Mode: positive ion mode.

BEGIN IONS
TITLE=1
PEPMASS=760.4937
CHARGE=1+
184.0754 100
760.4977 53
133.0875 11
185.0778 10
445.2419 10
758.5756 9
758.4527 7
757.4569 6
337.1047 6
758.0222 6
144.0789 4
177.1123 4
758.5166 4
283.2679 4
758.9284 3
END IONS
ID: Precursor ion composition C43H71NO8P+; no structure assigned. Eluted at 500 s.

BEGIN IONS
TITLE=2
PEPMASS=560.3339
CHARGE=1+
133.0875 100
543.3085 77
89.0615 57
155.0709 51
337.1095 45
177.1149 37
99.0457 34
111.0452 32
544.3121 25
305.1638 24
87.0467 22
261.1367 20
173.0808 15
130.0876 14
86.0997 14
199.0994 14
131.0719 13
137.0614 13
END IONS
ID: The ion is C24H50NO13+. Confidence 0.99. Eluted at 192 s.
Peak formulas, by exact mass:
  89.0615 = C4H9O2+
  99.0457 = C5H7O2+
  111.0452 = C6H7O2+
  131.0719 = C6H11O3+
  133.0875 = C6H13O3+
  137.0614 = C8H9O2+
  155.0709 = C8H11O3+
  173.0808 = C8H13O4+
  543.3085 = C24H47O13+ (NH3 lost)

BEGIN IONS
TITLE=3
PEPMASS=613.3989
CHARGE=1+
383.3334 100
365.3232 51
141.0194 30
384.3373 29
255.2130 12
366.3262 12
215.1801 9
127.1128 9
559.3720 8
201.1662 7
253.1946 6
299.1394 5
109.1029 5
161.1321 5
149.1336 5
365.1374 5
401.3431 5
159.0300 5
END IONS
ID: C33H57O10+; most likely C33H56O10 as [M+H]+. No structure assigned. Class: Steroids and steroid derivatives. Confidence 0.96. Eluted at 332 s.
Peak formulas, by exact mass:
  109.1029 = C8H13+
  127.1128 = C8H15O+
  141.0194 = C6H5O4+
  149.1336 = C11H17+
  159.0300 = C6H7O5+
  161.1321 = C12H17+
  201.1662 = C15H21+
  215.1801 = C16H23+
  253.1946 = C19H25+
  255.2130 = C19H27+
  383.3334 = C27H43O+
  401.3431 = C27H45O2+
  559.3720 = C33H51O7+ (3 H2O lost)

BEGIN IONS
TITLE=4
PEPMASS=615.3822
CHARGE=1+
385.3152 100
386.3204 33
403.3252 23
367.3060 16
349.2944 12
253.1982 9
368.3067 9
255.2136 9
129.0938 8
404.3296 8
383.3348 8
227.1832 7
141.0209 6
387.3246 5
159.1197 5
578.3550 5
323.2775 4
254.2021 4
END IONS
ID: C32H55O11+; most likely C32H54O11 as [M+H]+. No structure assigned. Class: Steroids and steroid derivatives. Confidence 0.92. Eluted at 286 s.
Peak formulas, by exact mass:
  253.1982 = C19H25+
  255.2136 = C19H27+
  323.2775 = C24H35+
  349.2944 = C19H41O5+
  383.3348 = C27H43O+
  385.3152 = C26H41O2+
  403.3252 = C26H43O3+

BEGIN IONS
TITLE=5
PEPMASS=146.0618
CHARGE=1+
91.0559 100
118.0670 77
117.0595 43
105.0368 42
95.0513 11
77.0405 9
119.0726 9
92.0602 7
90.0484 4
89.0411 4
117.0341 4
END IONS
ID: The ion is C9H8NO+. Class: Indoles and derivatives. Confidence 0.91. Eluted at 192 s.
Peak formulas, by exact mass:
  77.0405 = C6H5+ (C3H3NO lost)
  91.0559 = C7H7+ (C2HNO lost)
  118.0670 = C8H8N+ (CO lost)

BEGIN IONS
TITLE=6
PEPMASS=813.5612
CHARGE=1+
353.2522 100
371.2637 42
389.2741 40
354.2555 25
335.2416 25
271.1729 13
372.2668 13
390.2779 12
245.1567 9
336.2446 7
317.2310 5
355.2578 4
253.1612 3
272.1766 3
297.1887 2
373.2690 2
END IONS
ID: The ion is C48H77O10+. Class: Steroids and steroid derivatives. Confidence 1.00. Eluted at 295 s.
Peak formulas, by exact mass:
  245.1567 = C16H21O2+
  271.1729 = C18H23O2+
  371.2637 = C24H35O3+
  389.2741 = C24H37O4+

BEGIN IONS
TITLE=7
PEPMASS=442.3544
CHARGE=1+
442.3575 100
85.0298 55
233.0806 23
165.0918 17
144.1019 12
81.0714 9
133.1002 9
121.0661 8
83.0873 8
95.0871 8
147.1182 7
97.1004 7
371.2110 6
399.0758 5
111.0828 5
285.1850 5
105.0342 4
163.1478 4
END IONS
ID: Lipid: CAR 18:1;O (C25H47NO5, [M+H]+). Only the carbons, unsaturation and extra oxygens of the chain are known. Eluted at 346 s.
Peak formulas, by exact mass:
  81.0714 = C6H9+
  83.0873 = C6H11+
  85.0298 = C4H5O2+
  95.0871 = C7H11+
  97.1004 = C7H13+
  105.0342 = C7H5O+
  111.0828 = C7H11O+
  121.0661 = C8H9O+
  133.1002 = C10H13+
  144.1019 = C7H14NO2+
  147.1182 = C11H15+
  163.1478 = C12H19+
  165.0918 = C10H13O2+
  442.3575 = C25H48NO5+ precursor

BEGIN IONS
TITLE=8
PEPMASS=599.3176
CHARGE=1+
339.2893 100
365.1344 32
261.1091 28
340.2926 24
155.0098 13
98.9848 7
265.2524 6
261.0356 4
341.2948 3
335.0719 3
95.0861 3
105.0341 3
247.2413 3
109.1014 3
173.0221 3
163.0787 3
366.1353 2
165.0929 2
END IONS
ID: C27H52O12P+; most likely C27H51O12P as [M+H]+. No structure assigned. Class: Glycerophospholipids. Confidence 0.95. Eluted at 394 s.
Peak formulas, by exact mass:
  98.9848 = H4O4P+
  155.0098 = C3H8O5P+
  261.1091 = C8H22O7P+
  265.2524 = C18H33O+
  339.2893 = C21H39O3+
  365.1344 = C15H26O8P+

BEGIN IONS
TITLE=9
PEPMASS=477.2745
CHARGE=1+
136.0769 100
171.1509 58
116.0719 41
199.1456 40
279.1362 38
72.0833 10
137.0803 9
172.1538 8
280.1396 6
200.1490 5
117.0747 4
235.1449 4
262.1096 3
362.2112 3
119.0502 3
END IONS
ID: C24H37N4O6+; most likely C24H36N4O6 as [M+H]+. No structure assigned. Confidence 1.00. Eluted at 170 s.
Peak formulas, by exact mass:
  116.0719 = C5H10NO2+
  136.0769 = C8H10NO+
  171.1509 = C9H19N2O+
  199.1456 = C10H19N2O2+
  279.1362 = C14H19N2O4+ (C10H18N2O2 lost)
Candidates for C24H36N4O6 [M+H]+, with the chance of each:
  22% CC(C)C(N)C(=O)NC(C(=O)NC(Cc1ccc(O)cc1)C(=O)N1CCCC1C(=O)O)C(C)C (in silico)
  78% not listed

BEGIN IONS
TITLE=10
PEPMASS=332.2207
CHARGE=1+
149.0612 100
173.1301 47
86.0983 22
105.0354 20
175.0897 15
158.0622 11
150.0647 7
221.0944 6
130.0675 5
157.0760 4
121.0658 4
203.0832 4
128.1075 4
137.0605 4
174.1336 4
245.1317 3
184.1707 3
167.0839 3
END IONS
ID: C15H30N3O5+; most likely C15H29N3O5 as [M+H]+. No structure assigned. Confidence 0.94. Eluted at 187 s.
Peak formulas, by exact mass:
  86.0983 = C5H12N+
  105.0354 = C7H5O+
  121.0658 = C8H9O+
  130.0675 = C9H8N+
  149.0612 = C9H9O2+ (C6H21N3O3 lost)
  157.0760 = C10H9N2+ (C5H21NO5 lost)
  158.0622 = C10H8NO+ (C5H22N2O4 lost)
  173.1301 = C8H17N2O2+ (C7H13NO3 lost)
Candidates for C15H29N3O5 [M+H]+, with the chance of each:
  15% Ser-Leu-Leu, CC(C)CC(NC(=O)C(CC(C)C)NC(=O)C(N)CO)C(=O)O
  5% Ser-Ile-Leu, CCC(C)C(NC(=O)C(N)CO)C(=O)NC(CC(C)C)C(=O)O
  4% Ser-Leu-Ile, CCC(C)C(NC(=O)C(CC(C)C)NC(=O)C(N)CO)C(=O)O
  4% Ser-Ile-Ile, CCC(C)C(NC(=O)C(NC(=O)C(N)CO)C(C)CC)C(=O)O
  72% not listed

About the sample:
Source: Homo sapiens
Instrument: maXis
Study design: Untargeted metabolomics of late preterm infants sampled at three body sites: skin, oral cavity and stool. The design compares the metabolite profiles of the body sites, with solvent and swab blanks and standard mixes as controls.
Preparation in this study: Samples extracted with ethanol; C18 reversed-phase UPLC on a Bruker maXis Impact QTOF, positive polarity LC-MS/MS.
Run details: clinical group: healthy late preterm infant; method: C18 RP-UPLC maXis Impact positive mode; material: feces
